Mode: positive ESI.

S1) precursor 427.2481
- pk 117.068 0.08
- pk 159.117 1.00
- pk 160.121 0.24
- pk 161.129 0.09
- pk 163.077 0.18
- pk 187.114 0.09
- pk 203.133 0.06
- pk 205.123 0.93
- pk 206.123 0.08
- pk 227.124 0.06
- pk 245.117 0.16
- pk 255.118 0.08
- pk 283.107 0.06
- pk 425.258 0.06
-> Ion formula C26H35O5+; adduct and structure open. It comes off at 3.6 min.
Peaks: 159.117 C12H15+; 205.123 C13H17O2+; 245.117 C15H17O3+

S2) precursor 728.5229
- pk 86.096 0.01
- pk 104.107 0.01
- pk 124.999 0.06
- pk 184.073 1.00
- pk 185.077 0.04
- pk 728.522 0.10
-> phosphatidylcholine; PC 32:3; C40H74NO8P; [M+H]+. Only the total of carbons and double bonds is known. It comes off at 11.7 min.
Peaks: 124.999 C2H6O4P+; 184.073 C5H15NO4P+; 728.522 precursor

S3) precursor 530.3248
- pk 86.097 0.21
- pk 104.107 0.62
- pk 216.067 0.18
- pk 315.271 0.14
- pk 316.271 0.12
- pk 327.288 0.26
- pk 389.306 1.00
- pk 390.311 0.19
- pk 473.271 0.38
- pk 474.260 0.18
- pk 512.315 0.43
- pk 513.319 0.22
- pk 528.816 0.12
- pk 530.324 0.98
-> Level 3: LPE 22:4 | C27H48NO7P | [M+H]+. Double-bond position and branching are not determined. It comes off at 7.6 min.
Peaks: 327.288 C20H39O3+; 389.306 C25H41O3+; 474.260 C23H41NO7P+ (C4H8 lost); 512.315 C27H47NO6P+ (H2O lost); 513.319 C27H48NO6P+•; 530.324 precursor

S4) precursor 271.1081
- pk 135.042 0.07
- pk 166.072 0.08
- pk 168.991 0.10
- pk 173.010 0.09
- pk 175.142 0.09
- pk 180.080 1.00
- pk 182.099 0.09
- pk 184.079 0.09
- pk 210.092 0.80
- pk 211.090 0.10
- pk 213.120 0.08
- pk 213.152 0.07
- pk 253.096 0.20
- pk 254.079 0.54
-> Ion formula C15H15N2O3+; adduct and structure open. This ion alone may not settle the call. It comes off at 2.7 min.
Peaks: 180.080 C13H10N+ (C2H5NO3 lost); 210.092 C14H12NO+ (CH3NO2 lost); 253.096 C15H13N2O2+ (H2O lost)

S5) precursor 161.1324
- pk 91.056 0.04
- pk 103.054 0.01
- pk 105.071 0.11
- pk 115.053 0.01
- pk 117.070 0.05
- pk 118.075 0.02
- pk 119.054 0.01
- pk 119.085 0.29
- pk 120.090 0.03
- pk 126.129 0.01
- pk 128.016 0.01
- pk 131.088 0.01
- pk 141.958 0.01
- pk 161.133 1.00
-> Ion formula C12H17+; adduct and structure open. It comes off at 6.2 min.
Peaks: 105.071 C8H9+ (C4H8 lost); 117.070 C9H9+ (C3H8 lost); 119.085 C9H11+ (C3H6 lost); 161.133 precursor
Candidates, with the chance of each: 0.20 1-[4-(2-methylpropyl)phenyl]ethan-1-ol, CC(C)Cc1ccc(C(C)O)cc1 as [M+H-H2O]+; 0.03 1-ethenyl-4-(2-methylpropyl)benzene, C=Cc1ccc(CC(C)C)cc1 as [M+H]+; 0.77 none of these

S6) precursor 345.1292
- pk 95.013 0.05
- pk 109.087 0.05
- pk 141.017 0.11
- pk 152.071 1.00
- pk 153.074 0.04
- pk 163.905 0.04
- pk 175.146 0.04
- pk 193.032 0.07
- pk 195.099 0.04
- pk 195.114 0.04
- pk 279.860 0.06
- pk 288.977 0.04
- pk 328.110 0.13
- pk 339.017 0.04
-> Ion formula C14H21N2O8+; adduct and structure open. This ion alone may not settle the call. It comes off at 1.3 min.
Peaks: 95.013 C5H3O2+; 141.017 C6H5O4+; 152.071 C8H10NO2+

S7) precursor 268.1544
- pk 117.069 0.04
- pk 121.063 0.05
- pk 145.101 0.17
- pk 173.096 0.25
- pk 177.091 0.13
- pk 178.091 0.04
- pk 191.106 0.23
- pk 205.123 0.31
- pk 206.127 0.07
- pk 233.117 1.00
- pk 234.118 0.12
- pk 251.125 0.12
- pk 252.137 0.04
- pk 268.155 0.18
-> C14H22NO4+; most likely C14H18O4 as [M+NH4]+. No structure assigned. It comes off at 4.7 min.
Peaks: 117.069 C9H9+; 145.101 C11H13+; 173.096 C12H13O+ (C2H9NO3 lost); 177.091 C11H13O2+ (C3H9NO2 lost); 191.106 C12H15O2+ (C2H7NO2 lost); 233.117 C14H17O3+ (H2O + NH3 lost); 268.155 precursor
Candidates for C14H18O4 [M+NH4]+, with the chance of each: 0.17 COC(=O)C(C)c1ccc(CC(C)C(=O)O)cc1 (in silico); 0.83 none of these

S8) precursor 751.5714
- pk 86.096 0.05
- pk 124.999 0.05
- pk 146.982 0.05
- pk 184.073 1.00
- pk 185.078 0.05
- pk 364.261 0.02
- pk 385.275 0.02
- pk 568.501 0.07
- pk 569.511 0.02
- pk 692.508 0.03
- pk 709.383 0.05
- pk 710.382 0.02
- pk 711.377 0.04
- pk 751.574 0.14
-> Ion formula C41H81N2NaO6P+; adduct and structure open. Likely class: Sphingolipids. This ion alone may not settle the call. It comes off at 13.2 min.
Peaks: 86.096 C5H12N+; 146.982 C2H5NaO4P+; 751.574 precursor

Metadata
Organism: Homo sapiens
Mass spectrometer: maXis 4G
Preparation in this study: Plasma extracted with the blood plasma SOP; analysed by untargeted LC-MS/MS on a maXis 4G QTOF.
Material: blood plasma
Clinical group: liver cirrhosis
Data set: Nobel twin study blood plasma
